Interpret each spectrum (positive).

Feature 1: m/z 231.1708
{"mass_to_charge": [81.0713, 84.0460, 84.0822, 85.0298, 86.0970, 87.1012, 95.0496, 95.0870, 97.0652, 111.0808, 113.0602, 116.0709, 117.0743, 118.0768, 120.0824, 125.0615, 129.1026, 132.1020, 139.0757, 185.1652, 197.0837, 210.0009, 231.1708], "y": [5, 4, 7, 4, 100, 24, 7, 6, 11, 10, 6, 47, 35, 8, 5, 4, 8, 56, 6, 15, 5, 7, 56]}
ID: Likely formula C11H22N2O3 ([M+H]+, ion C11H23N2O3+). (p = 0.90). Eluted at 1.1 min.
Peak formulas, by exact mass: 231.1708: C11H23N2O3+ precursor; 185.1652: C10H21N2O+ loss of CH2O2; 139.0757: C8H11O2+ loss of C3H12N2O; 132.1020: C6H14NO2+ loss of C5H9NO; 129.1026: C6H13N2O+; 116.0709: C5H10NO2+; 113.0602: C6H9O2+; 111.0808: C7H11O+; 97.0652: C6H9O+; 95.0496: C6H7O+; 86.0970: C5H12N+

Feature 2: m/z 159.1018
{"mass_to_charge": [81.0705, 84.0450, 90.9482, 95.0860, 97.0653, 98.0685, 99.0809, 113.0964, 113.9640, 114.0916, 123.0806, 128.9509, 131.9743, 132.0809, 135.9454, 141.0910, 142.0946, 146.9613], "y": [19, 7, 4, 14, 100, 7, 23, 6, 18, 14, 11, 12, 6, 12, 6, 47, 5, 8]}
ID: Likely formula C8H14O3 ([M+H]+, ion C8H15O3+). (p = 0.98). Eluted at 1.1 min.
Peak formulas, by exact mass: 141.0910: C8H13O2+ loss of H2O; 113.0964: C7H13O+ loss of CH2O2; 99.0809: C6H11O+ loss of C2H4O2; 97.0653: C6H9O+ loss of C2H6O2; 95.0860: C7H11+ loss of CH2O2 + H2O; 81.0705: C6H9+ loss of C2H6O3

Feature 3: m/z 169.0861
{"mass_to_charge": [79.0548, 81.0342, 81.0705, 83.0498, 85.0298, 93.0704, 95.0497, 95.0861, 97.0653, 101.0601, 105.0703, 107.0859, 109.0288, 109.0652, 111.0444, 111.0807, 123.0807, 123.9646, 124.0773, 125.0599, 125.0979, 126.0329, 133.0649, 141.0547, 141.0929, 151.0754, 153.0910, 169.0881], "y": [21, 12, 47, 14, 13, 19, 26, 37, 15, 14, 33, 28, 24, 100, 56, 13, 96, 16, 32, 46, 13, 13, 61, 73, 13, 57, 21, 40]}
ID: Composition C9H13O3+; not identified further. (p = 1.00). Eluted at 1.2 min.
Peak formulas, by exact mass: 151.0754: C9H11O2+ loss of H2O; 141.0547: C7H9O3+ loss of C2H4; 133.0649: C9H9O+ loss of 2 H2O; 125.0599: C7H9O2+ loss of C2H4O; 111.0807: C7H11O+ loss of C2H2O2; 111.0444: C6H7O2+ loss of C3H6O; 109.0652: C7H9O+ loss of C2H4O2; 109.0288: C6H5O2+ loss of C3H8O; 107.0859: C8H11+ loss of CH2O3; 105.0703: C8H9+ loss of CH2O2 + H2O; 101.0601: C5H9O2+ loss of C4H4O; 97.0653: C6H9O+ loss of C3H4O2; 95.0861: C7H11+ loss of C2H2O3; 95.0497: C6H7O+ loss of C3H6O2; 93.0704: C7H9+ loss of C2H4O3; 83.0498: C5H7O+ loss of C4H6O2; 81.0705: C6H9+ loss of C3H4O3; 81.0342: C5H5O+ loss of C4H8O2; 79.0548: C6H7+ loss of C3H6O3

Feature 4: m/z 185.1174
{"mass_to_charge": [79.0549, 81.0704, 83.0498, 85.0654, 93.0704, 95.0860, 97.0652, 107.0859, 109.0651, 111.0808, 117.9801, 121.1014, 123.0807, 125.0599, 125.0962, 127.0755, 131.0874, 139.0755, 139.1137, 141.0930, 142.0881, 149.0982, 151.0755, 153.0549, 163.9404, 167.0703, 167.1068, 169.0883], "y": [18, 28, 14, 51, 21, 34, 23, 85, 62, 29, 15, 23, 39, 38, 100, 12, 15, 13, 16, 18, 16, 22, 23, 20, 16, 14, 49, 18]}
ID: Formula only (level 4): ion C10H17O3+; adduct uncertain. Eluted at 1.3 min.
Peak formulas, by exact mass: 167.1068: C10H15O2+ loss of H2O; 151.0755: C9H11O2+ loss of CH6O; 139.0755: C8H11O2+ loss of C2H6O; 127.0755: C7H11O2+ loss of C3H6O; 125.0599: C7H9O2+ loss of C3H8O; 111.0808: C7H11O+ loss of C3H6O2; 109.0651: C7H9O+ loss of C3H8O2; 107.0859: C8H11+ loss of C2H6O3; 97.0652: C6H9O+ loss of C4H8O2; 95.0860: C7H11+ loss of C3H6O3; 93.0704: C7H9+ loss of C3H8O3; 85.0654: C5H9O+; 83.0498: C5H7O+; 81.0704: C6H9+; 79.0549: C6H7+

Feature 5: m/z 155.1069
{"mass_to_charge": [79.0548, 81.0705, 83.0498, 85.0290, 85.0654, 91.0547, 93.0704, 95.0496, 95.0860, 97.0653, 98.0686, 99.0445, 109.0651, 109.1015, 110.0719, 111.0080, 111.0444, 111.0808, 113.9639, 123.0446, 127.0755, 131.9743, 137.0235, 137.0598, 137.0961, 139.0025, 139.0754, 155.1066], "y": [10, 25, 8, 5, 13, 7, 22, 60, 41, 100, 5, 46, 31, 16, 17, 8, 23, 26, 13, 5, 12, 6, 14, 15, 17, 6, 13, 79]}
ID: Likely formula C9H14O2 ([M+H]+, ion C9H15O2+). (p = 0.84). Eluted at 1.3 min.
Peak formulas, by exact mass: 155.1066: C9H15O2+ precursor; 139.0754: C8H11O2+ loss of CH4; 137.0961: C9H13O+ loss of H2O; 127.0755: C7H11O2+ loss of C2H4; 111.0808: C7H11O+ loss of C2H4O; 111.0444: C6H7O2+ loss of C3H8; 109.1015: C8H13+ loss of CH2O2; 109.0651: C7H9O+ loss of C2H6O; 99.0445: C5H7O2+ loss of C4H8; 97.0653: C6H9O+ loss of C3H6O; 95.0860: C7H11+ loss of C2H4O2; 95.0496: C6H7O+ loss of C3H8O; 93.0704: C7H9+ loss of C2H6O2; 91.0547: C7H7+ loss of C2H8O2; 85.0654: C5H9O+ loss of C4H6O; 85.0290: C4H5O2+ loss of C5H10; 83.0498: C5H7O+ loss of C4H8O; 81.0705: C6H9+ loss of C3H6O2; 79.0548: C6H7+ loss of C3H8O2

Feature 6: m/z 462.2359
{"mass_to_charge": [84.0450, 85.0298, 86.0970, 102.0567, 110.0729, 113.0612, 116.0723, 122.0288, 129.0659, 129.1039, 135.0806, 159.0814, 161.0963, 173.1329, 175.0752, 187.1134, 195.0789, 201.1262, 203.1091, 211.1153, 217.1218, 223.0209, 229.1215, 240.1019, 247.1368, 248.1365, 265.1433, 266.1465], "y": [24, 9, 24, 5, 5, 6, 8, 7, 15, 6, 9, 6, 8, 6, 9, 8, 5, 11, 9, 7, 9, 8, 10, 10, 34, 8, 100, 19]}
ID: Composition C21H36NO10+; not identified further. (p = 0.97). Eluted at 1.5 min.
Peak formulas, by exact mass: 265.1433: C15H21O4+; 247.1368: C18H17N+•; 240.1019: C15H14NO2+; 229.1215: C15H17O2+; 217.1218: C14H17O2+; 175.0752: C11H11O2+; 173.1329: C13H17+; 161.0963: C11H13O+; 159.0814: C11H11O+

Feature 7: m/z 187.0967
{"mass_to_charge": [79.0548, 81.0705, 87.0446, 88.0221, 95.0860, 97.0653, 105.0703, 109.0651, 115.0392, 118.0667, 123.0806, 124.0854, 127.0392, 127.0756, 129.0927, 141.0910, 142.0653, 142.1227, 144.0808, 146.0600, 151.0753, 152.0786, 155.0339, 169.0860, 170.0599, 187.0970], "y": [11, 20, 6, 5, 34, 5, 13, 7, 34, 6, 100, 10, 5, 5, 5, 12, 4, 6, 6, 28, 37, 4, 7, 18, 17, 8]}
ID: Likely formula C9H14O4 ([M+H]+, ion C9H15O4+). (p = 0.92). Eluted at 1.5 min.
Peak formulas, by exact mass: 187.0970: C9H15O4+ precursor; 169.0860: C9H13O3+ loss of H2O; 151.0753: C9H11O2+ loss of 2 H2O; 141.0910: C8H13O2+ loss of CH2O2; 127.0756: C7H11O2+ loss of C2H4O2; 127.0392: C6H7O3+ loss of C3H8O; 115.0392: C5H7O3+ loss of C4H8O; 109.0651: C7H9O+ loss of C2H6O3; 105.0703: C8H9+ loss of CH6O4; 97.0653: C6H9O+ loss of C3H6O3; 95.0860: C7H11+ loss of C2H4O4; 87.0446: C4H7O2+; 81.0705: C6H9+; 79.0548: C6H7+

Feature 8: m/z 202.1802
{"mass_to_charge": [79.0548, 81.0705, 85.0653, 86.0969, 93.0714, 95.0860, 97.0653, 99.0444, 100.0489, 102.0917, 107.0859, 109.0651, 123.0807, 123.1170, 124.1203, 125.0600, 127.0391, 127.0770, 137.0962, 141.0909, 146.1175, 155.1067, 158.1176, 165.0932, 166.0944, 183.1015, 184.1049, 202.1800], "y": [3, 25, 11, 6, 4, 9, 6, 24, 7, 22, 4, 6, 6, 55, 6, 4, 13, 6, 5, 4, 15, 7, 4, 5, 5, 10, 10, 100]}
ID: Composition C11H24NO2+; not identified further. (p = 1.00). Eluted at 1.6 min.
Peak formulas, by exact mass: 202.1800: C11H24NO2+ precursor; 158.1176: C8H16NO2+ loss of C3H8; 123.1170: C9H15+ loss of C2H9NO2; 109.0651: C7H9O+ loss of C4H15NO; 107.0859: C8H11+ loss of C3H13NO2; 99.0444: C5H7O2+; 97.0653: C6H9O+; 95.0860: C7H11+; 85.0653: C5H9O+; 81.0705: C6H9+; 79.0548: C6H7+

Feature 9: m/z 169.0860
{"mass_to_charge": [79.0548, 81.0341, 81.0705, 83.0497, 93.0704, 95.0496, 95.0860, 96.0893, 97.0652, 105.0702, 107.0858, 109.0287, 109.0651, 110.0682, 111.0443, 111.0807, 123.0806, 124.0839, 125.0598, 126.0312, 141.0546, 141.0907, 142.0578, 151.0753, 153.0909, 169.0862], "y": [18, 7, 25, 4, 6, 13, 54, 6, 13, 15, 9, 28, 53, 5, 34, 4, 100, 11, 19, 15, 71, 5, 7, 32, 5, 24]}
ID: Composition C9H13O3+; not identified further. (p = 1.00) Co-elutes with scan 7, which gives this ion as a fragment: possibly formed in the source. Eluted at 1.6 min.
Peak formulas, by exact mass: 169.0862: C9H13O3+ precursor; 151.0753: C9H11O2+ loss of H2O; 141.0907: C8H13O2+ loss of CO; 141.0546: C7H9O3+ loss of C2H4; 126.0312: C6H6O3+•; 125.0598: C7H9O2+ loss of C2H4O; 111.0807: C7H11O+ loss of C2H2O2; 111.0443: C6H7O2+ loss of C3H6O; 109.0651: C7H9O+ loss of C2H4O2; 109.0287: C6H5O2+ loss of C3H8O; 107.0858: C8H11+ loss of CH2O3; 105.0702: C8H9+ loss of CH2O2 + H2O; 97.0652: C6H9O+ loss of C3H4O2; 95.0860: C7H11+ loss of C2H2O3; 95.0496: C6H7O+ loss of C3H6O2; 93.0704: C7H9+ loss of C2H4O3; 83.0497: C5H7O+ loss of C4H6O2; 81.0705: C6H9+ loss of C3H4O3; 81.0341: C5H5O+ loss of C4H8O2; 79.0548: C6H7+ loss of C3H6O3

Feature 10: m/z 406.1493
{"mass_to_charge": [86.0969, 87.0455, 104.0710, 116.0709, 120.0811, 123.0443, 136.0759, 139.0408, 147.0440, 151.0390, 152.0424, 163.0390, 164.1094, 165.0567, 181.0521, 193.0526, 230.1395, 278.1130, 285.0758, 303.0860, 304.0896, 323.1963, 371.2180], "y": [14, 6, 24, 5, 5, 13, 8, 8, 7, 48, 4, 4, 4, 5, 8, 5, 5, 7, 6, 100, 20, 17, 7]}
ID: Likely formula C20H23NO8 ([M+H]+, ion C20H24NO8+). Class: Flavonoids. (p = 0.92). Eluted at 1.6 min.
Peak formulas, by exact mass: 303.0860: C16H15O6+; 285.0758: C16H13O5+; 163.0390: C9H7O3+; 151.0390: C8H7O3+; 147.0440: C9H7O2+; 136.0759: C8H10NO+; 123.0443: C7H7O2+; 120.0811: C8H10N+; 116.0709: C5H10NO2+; 104.0710: C4H10NO2+; 86.0969: C5H12N+
Candidates for C20H23NO8 [M+H]+, with the chance of each: O=C(O)CCCNCc1c(O)cc(O)c2c1OC(c1ccc(O)c(O)c1)C(O)C2 (in silico): 20%; other: 80%

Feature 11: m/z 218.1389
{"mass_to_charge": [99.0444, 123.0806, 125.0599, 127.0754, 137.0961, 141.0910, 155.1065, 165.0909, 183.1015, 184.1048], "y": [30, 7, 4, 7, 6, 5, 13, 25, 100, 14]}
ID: Likely formula C10H16O4 ([M+NH4]+, ion C10H20NO4+). (p = 0.99). Eluted at 1.6 min.
Peak formulas, by exact mass: 183.1015: C10H15O3+ loss of H2O + NH3; 165.0909: C10H13O2+ loss of 2 H2O + NH3; 155.1065: C9H15O2+ loss of CH5NO2; 141.0910: C8H13O2+ loss of C2H7NO2; 137.0961: C9H13O+ loss of CH7NO3; 127.0754: C7H11O2+ loss of C3H9NO2; 125.0599: C7H9O2+ loss of C3H11NO2; 99.0444: C5H7O2+
Candidates for C10H16O4 [M+NH4]+, with the chance of each: 6,9-dioxo-decanoic acid, CC(=O)CCC(=O)CCCCC(=O)O: 18%; other: 82%

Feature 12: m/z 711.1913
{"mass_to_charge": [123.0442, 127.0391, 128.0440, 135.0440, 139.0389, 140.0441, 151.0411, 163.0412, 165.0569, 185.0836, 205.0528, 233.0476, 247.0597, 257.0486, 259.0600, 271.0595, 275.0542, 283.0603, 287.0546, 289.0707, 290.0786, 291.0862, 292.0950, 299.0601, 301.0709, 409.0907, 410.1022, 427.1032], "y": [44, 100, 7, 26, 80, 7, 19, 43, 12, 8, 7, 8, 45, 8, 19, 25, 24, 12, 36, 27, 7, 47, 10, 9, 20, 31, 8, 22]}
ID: Likely formula C35H34O16 ([M+H]+, ion C35H35O16+). (p = 0.98). Eluted at 1.7 min.
Peak formulas, by exact mass: 427.1032: C22H19O9+; 409.0907: C22H17O8+; 301.0709: C16H13O6+; 299.0601: C9H15O11+; 292.0950: C15H16O6+•; 291.0862: C15H15O6+; 289.0707: C15H13O6+; 287.0546: C15H11O6+; 283.0603: C16H11O5+; 275.0542: C14H11O6+; 271.0595: C15H11O5+; 259.0600: C14H11O5+; 247.0597: C13H11O5+; 139.0389: C7H7O3+; 135.0440: C8H7O2+; 127.0391: C6H7O3+; 123.0442: C7H7O2+
Candidates for C35H34O16 [M+H]+, with the chance of each: Oc1cc(O)c2c(c1)OC(c1ccc(O)c(O)c1)C(OC1OCC(O)C(O)C1O)C2c1c(O)cc(O)c2c1OC(c1ccc(O)c(O)c1)C(O)C2 (in silico): 16%; Oc1cc(O)c2c(c1)OC(c1ccc(O)c(O)c1)C(O)C2c1c(OC2OCC(O)C(O)C2O)cc(O)c2c1OC(c1ccc(O)c(O)c1)C(O)C2: 6%; other: 78%

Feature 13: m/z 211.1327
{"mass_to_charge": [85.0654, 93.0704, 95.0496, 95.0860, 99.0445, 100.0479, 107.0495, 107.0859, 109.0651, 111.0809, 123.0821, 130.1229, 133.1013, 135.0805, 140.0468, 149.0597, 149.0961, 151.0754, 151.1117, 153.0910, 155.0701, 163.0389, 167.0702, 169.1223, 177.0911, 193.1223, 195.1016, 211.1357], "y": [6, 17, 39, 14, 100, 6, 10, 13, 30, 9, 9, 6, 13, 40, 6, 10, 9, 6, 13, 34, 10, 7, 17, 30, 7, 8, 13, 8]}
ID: Composition C12H19O3+; not identified further. (p = 1.00). Eluted at 1.7 min.
Peak formulas, by exact mass: 195.1016: C11H15O3+ loss of CH4; 193.1223: C12H17O2+ loss of H2O; 177.0911: C11H13O2+ loss of CH6O; 169.1223: C10H17O2+ loss of C2H2O; 167.0702: C9H11O3+ loss of C3H8; 155.0701: C8H11O3+ loss of C4H8; 153.0910: C9H13O2+ loss of C3H6O; 151.1117: C10H15O+ loss of C2H4O2; 151.0754: C9H11O2+ loss of C3H8O; 149.0961: C10H13O+ loss of C2H6O2; 149.0597: C9H9O2+ loss of C3H10O; 111.0809: C7H11O+; 109.0651: C7H9O+; 107.0859: C8H11+; 107.0495: C7H7O+; 99.0445: C5H7O2+; 95.0860: C7H11+; 95.0496: C6H7O+; 93.0704: C7H9+; 85.0654: C5H9O+

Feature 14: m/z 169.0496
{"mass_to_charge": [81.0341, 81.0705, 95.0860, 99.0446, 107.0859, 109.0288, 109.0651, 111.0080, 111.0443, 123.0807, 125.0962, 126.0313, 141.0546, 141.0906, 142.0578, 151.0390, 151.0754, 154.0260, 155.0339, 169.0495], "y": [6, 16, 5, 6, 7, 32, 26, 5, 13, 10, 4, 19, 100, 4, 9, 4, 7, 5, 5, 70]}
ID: Composition C8H9O4+; not identified further. (p = 1.00). Eluted at 1.7 min.
Peak formulas, by exact mass: 169.0495: C8H9O4+ precursor; 155.0339: C7H7O4+ loss of CH2; 151.0390: C8H7O3+ loss of H2O; 141.0546: C7H9O3+ loss of CO; 126.0313: C6H6O3+•; 111.0443: C6H7O2+ loss of C2H2O2; 111.0080: C5H3O3+ loss of C3H6O; 109.0288: C6H5O2+ loss of C2H4O2; 99.0446: C5H7O2+ loss of C3H2O2; 81.0705: C6H9+ loss of C2O4; 81.0341: C5H5O+ loss of C3H4O3

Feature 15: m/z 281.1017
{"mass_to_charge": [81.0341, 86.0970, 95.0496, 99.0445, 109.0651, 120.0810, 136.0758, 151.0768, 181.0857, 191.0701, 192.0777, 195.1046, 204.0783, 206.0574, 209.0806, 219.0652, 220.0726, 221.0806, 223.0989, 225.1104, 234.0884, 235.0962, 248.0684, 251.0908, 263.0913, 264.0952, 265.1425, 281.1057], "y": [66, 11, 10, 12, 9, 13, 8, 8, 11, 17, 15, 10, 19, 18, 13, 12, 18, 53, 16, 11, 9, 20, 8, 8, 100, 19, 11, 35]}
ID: The ion is best explained as C14H17O6+. Eluted at 1.8 min.
Peak formulas, by exact mass: 263.0913: C14H15O5+ loss of H2O; 251.0908: C13H15O5+ loss of CH2O; 235.0962: C13H15O4+ loss of CH2O2; 221.0806: C12H13O4+ loss of C2H4O2; 220.0726: C12H12O4+•; 219.0652: C12H11O4+ loss of C2H6O2; 209.0806: C11H13O4+ loss of C3H4O2; 206.0574: C11H10O4+•; 204.0783: C12H12O3+•; 192.0777: C11H12O3+•; 191.0701: C11H11O3+ loss of C3H6O3; 181.0857: C10H13O3+; 109.0651: C7H9O+; 99.0445: C5H7O2+; 95.0496: C6H7O+; 81.0341: C5H5O+

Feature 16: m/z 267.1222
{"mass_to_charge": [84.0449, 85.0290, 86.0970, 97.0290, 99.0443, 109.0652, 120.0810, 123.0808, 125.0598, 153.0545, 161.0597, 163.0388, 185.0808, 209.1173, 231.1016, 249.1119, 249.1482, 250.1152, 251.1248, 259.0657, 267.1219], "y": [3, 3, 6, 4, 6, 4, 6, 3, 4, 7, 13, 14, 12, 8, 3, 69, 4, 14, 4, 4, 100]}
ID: Best ion formula, uncertain: C14H19O5+. (p = 0.83). Eluted at 1.8 min.
Peak formulas, by exact mass: 267.1219: C14H19O5+ precursor; 249.1119: C14H17O4+ loss of H2O; 231.1016: C14H15O3+ loss of 2 H2O; 209.1173: C12H17O3+ loss of C2H2O2; 185.0808: C9H13O4+ loss of C5H6O; 163.0388: C9H7O3+; 161.0597: C10H9O2+; 153.0545: C8H9O3+; 125.0598: C7H9O2+; 109.0652: C7H9O+; 99.0443: C5H7O2+; 97.0290: C5H5O2+; 85.0290: C4H5O2+

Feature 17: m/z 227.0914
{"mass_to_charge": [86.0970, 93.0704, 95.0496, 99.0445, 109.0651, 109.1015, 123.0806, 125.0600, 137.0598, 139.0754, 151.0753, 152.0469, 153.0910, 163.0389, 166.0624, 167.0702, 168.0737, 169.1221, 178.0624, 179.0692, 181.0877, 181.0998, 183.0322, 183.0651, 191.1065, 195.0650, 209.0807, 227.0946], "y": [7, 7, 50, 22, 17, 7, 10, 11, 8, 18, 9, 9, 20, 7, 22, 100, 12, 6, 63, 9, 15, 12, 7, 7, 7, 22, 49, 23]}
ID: Composition C11H15O5+; not identified further. (p = 1.00). Eluted at 1.8 min.
Peak formulas, by exact mass: 209.0807: C11H13O4+ loss of H2O; 195.0650: C10H11O4+ loss of CH4O; 183.0651: C9H11O4+ loss of C2H4O; 178.0624: C10H10O3+•; 167.0702: C9H11O3+ loss of C2H4O2; 166.0624: C9H10O3+•; 163.0389: C9H7O3+ loss of C2H8O2; 153.0910: C9H13O2+ loss of C2H2O3; 151.0753: C9H11O2+ loss of C2H4O3; 139.0754: C8H11O2+ loss of C3H4O3; 137.0598: C8H9O2+ loss of C3H6O3; 125.0600: C7H9O2+; 109.1015: C8H13+; 109.0651: C7H9O+; 99.0445: C5H7O2+; 95.0496: C6H7O+; 93.0704: C7H9+

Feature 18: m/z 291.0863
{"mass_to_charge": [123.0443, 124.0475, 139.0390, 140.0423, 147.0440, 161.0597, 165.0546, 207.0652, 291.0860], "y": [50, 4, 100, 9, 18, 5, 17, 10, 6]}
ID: epicatechin, C15H14O6, [M+H]+, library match (level 2). SMILES Oc1cc(O)c2c(c1)OC(c1ccc(O)c(O)c1)C(O)C2 Alternative with the same formula: 3`,4,4`,5,7-Pentahydroxyflavan (Oc1cc(O)c2c(c1)OC(c1ccc(O)c(O)c1)CC2O). Eluted at 1.8 min.
Peak formulas, by exact mass: 291.0860: C15H15O6+ precursor; 207.0652: C11H11O4+ loss of C4H4O2; 165.0546: C9H9O3+; 161.0597: C10H9O2+; 147.0440: C9H7O2+; 139.0390: C7H7O3+; 123.0443: C7H7O2+

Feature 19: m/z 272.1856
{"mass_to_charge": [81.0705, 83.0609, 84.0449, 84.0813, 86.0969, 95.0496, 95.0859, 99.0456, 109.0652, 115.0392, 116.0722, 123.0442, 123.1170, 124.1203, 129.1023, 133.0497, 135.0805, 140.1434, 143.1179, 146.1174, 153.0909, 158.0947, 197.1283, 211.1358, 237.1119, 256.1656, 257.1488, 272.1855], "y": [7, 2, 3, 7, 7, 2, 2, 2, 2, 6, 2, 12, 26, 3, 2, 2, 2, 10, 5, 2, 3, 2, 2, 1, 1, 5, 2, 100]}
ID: Likely formula C14H25NO4 ([M+H]+, ion C14H26NO4+). (p = 0.91). Eluted at 1.8 min.
Peak formulas, by exact mass: 272.1855: C14H26NO4+ precursor; 153.0909: C9H13O2+; 146.1174: C7H16NO2+; 140.1434: C9H18N+; 133.0497: C5H9O4+; 123.1170: C9H15+; 123.0442: C7H7O2+; 115.0392: C5H7O3+; 109.0652: C7H9O+; 95.0859: C7H11+; 95.0496: C6H7O+; 86.0969: C5H12N+; 84.0813: C5H10N+; 84.0449: C4H6NO+; 81.0705: C6H9+
Candidates for C14H25NO4 [M+H]+, with the chance of each: CC1(C)CC(OC(=O)CCCC(=O)O)CC(C)(C)N1: 39%; COC(=O)CCC(=O)OC1CC(C)(C)NC(C)(C)C1: 24%; CC(CC(=O)OC1CC(C)(C)NC(C)(C)C1)C(=O)O: 5%; other: 32%

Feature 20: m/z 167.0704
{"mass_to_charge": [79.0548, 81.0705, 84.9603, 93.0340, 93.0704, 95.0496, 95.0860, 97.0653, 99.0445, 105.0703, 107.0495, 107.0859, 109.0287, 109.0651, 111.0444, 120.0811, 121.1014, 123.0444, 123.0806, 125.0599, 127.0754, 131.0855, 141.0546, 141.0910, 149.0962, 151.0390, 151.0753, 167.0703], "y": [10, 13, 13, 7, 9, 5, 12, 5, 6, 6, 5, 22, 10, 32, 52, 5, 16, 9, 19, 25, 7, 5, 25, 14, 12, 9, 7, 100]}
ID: Composition C9H11O3+; not identified further. (p = 1.00) May be an in-source fragment of scan 17. Eluted at 1.8 min.
Peak formulas, by exact mass: 167.0703: C9H11O3+ precursor; 151.0390: C8H7O3+ loss of CH4; 141.0546: C7H9O3+ loss of C2H2; 125.0599: C7H9O2+ loss of C2H2O; 123.0444: C7H7O2+ loss of C2H4O; 111.0444: C6H7O2+ loss of C3H4O; 109.0651: C7H9O+ loss of C2H2O2; 109.0287: C6H5O2+ loss of C3H6O; 107.0495: C7H7O+ loss of C2H4O2; 105.0703: C8H9+ loss of CH2O3; 99.0445: C5H7O2+ loss of C4H4O; 97.0653: C6H9O+ loss of C3H2O2; 95.0860: C7H11+ loss of C2O3; 95.0496: C6H7O+ loss of C3H4O2; 93.0704: C7H9+ loss of C2H2O3; 93.0340: C6H5O+ loss of C3H6O2; 81.0705: C6H9+ loss of C3H2O3; 79.0548: C6H7+ loss of C3H4O3

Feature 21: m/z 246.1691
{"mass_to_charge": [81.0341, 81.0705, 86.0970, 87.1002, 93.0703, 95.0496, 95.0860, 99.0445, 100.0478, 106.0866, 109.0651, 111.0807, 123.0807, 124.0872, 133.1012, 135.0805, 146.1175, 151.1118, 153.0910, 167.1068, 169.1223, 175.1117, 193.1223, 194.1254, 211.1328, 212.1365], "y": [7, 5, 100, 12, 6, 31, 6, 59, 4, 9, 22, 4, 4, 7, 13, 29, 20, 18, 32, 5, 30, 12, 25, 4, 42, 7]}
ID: Composition C12H24NO4+; not identified further. (p = 0.98). Eluted at 1.9 min.
Peak formulas, by exact mass: 211.1328: C12H19O3+ loss of H2O + NH3; 193.1223: C12H17O2+ loss of 2 H2O + NH3; 175.1117: C12H15O+ loss of H9NO3; 169.1223: C10H17O2+ loss of C2H7NO2; 167.1068: C10H15O2+ loss of C2H9NO2; 153.0910: C9H13O2+ loss of C3H11NO2; 151.1118: C10H15O+ loss of C2H9NO3; 111.0807: C7H11O+; 109.0651: C7H9O+; 99.0445: C5H7O2+; 95.0860: C7H11+; 95.0496: C6H7O+; 93.0703: C7H9+; 81.0705: C6H9+; 81.0341: C5H5O+

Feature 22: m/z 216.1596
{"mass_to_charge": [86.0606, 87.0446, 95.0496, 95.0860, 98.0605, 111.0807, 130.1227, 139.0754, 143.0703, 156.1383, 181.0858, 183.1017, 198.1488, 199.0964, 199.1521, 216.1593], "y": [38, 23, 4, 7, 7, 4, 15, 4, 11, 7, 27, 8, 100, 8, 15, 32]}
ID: Likely formula C11H21NO3 ([M+H]+, ion C11H22NO3+). (p = 0.95). Eluted at 1.9 min.
Peak formulas, by exact mass: 216.1593: C11H22NO3+ precursor; 198.1488: C11H20NO2+ loss of H2O; 156.1383: C9H18NO+ loss of C2H4O2; 143.0703: C7H11O3+ loss of C4H11N; 139.0754: C8H11O2+ loss of C3H11NO; 130.1227: C7H16NO+ loss of C4H6O2; 111.0807: C7H11O+; 98.0605: C5H8NO+; 95.0860: C7H11+; 95.0496: C6H7O+; 87.0446: C4H7O2+; 86.0606: C4H8NO+

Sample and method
Listed for the study as a whole: Homo sapiens, environmental samples
Acquired on: Orbitrap (Q-Exactive)
Study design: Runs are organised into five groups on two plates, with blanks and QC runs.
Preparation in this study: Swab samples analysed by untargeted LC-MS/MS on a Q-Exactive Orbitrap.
Run details: material: swab
